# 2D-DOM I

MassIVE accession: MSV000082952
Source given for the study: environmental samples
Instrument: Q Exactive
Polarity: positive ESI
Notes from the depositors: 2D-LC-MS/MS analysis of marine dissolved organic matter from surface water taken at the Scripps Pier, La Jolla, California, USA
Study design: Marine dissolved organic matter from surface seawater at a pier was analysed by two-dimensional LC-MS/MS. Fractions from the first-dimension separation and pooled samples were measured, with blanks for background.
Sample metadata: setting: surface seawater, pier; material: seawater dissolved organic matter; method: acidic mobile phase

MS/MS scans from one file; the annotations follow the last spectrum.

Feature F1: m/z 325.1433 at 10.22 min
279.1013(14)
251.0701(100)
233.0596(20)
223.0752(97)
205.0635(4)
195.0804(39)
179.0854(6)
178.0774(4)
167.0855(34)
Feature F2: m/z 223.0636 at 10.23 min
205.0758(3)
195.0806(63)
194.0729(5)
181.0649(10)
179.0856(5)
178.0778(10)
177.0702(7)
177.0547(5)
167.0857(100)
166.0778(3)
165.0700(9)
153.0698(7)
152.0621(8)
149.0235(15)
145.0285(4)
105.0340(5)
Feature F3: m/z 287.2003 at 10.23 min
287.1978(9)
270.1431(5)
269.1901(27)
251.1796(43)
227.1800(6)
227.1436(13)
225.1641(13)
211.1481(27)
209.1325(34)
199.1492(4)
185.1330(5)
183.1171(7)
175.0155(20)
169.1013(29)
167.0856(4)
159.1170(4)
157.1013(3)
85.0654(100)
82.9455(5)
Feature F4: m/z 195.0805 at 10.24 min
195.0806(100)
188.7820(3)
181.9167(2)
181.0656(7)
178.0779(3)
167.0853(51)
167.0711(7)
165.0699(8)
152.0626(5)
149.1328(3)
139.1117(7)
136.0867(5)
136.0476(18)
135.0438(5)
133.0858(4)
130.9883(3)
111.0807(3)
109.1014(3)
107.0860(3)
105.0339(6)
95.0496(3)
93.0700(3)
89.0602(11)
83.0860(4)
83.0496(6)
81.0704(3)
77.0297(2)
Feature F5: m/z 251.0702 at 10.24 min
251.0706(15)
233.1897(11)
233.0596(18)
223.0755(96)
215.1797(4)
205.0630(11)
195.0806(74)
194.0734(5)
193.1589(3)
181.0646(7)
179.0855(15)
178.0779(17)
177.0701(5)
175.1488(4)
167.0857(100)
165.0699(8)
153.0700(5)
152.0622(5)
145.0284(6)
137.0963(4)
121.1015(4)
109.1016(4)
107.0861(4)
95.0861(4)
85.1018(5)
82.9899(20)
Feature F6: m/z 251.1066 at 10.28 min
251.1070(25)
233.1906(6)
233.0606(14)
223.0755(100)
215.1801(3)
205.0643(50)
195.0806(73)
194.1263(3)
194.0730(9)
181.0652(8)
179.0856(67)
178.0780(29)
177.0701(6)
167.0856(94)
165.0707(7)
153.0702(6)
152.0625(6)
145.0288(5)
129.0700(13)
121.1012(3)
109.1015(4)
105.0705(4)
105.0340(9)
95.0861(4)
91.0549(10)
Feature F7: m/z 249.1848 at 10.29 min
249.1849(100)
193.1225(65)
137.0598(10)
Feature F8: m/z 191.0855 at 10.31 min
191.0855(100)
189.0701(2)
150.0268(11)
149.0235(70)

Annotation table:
F1 (325.1433): Composition C20H21O4+; not identified further.
Peaks: 167.0855: C13H11+ (loss of C7H10O4); 179.0854: C14H11+ (loss of C6H10O4); 195.0804: C14H11O+ (loss of C6H10O3); 223.0752: C15H11O2+ (loss of C5H10O2); 251.0701: C16H11O3+ (loss of C4H10O); 279.1013: C18H15O3+ (loss of C2H6O)
F2 (223.0636): Unassigned.
F3 (287.2003): Composition C19H27O2+; not identified further.
Peaks: 85.0654: C5H9O+; 159.1170: C12H15+ (loss of C7H12O2); 169.1013: C13H13+ (loss of C6H14O2); 183.1171: C14H15+ (loss of C5H12O2); 185.1330: C14H17+ (loss of C5H10O2); 209.1325: C16H17+ (loss of C3H10O2); 211.1481: C16H19+ (loss of C3H8O2); 225.1641: C17H21+ (loss of C2H6O2); 227.1436: C16H19O+ (loss of C3H8O); 227.1800: C17H23+ (loss of C2H4O2); 251.1796: C19H23+ (loss of 2 H2O); 269.1901: C19H25O+ (loss of H2O); 287.1978: precursor
F4 (195.0805): Composition C14H11O+; not identified further.
Peaks: 95.0496: C6H7O+ (loss of C8H4); 105.0339: C7H5O+ (loss of C7H6); 152.0626: C12H8+•; 165.0699: C13H9+ (loss of CH2O); 167.0853: C13H11+ (loss of CO); 181.0656: C13H9O+ (loss of CH2); 195.0806: precursor
F5 (251.0702): Composition C16H11O3+; not identified further.
Peaks: 145.0284: C9H5O2+ (loss of C7H6O); 153.0700: C12H9+ (loss of C4H2O3); 165.0699: C13H9+ (loss of C3H2O3); 167.0857: C13H11+ (loss of C3O3); 177.0701: C14H9+ (loss of C2H2O3); 178.0779: C14H10+•; 179.0855: C14H11+ (loss of C2O3); 181.0646: C13H9O+ (loss of C3H2O2); 195.0806: C14H11O+ (loss of C2O2); 223.0755: C15H11O2+ (loss of CO); 233.0596: C16H9O2+ (loss of H2O); 251.0706: precursor
F6 (251.1066): Composition C17H15O2+; not identified further.
Peaks: 91.0549: C7H7+ (loss of C10H8O2); 105.0340: C7H5O+ (loss of C10H10O); 129.0700: C10H9+ (loss of C7H6O2); 145.0288: C9H5O2+ (loss of C8H10); 153.0702: C12H9+ (loss of C5H6O2); 165.0707: C13H9+ (loss of C4H6O2); 167.0856: C13H11+ (loss of C4H4O2); 177.0701: C14H9+ (loss of C3H6O2); 178.0780: C14H10+•; 179.0856: C14H11+ (loss of C3H4O2); 181.0652: C13H9O+ (loss of C4H6O); 195.0806: C14H11O+ (loss of C3H4O); 205.0643: C15H9O+ (loss of C2H6O); 223.0755: C15H11O2+ (loss of C2H4); 251.1070: precursor
F7 (249.1848): Composition C16H25O2+; not identified further.
Peaks: 137.0598: C8H9O2+ (loss of C8H16); 193.1225: C12H17O2+ (loss of C4H8); 249.1849: precursor
F8 (191.0855): Not annotated.
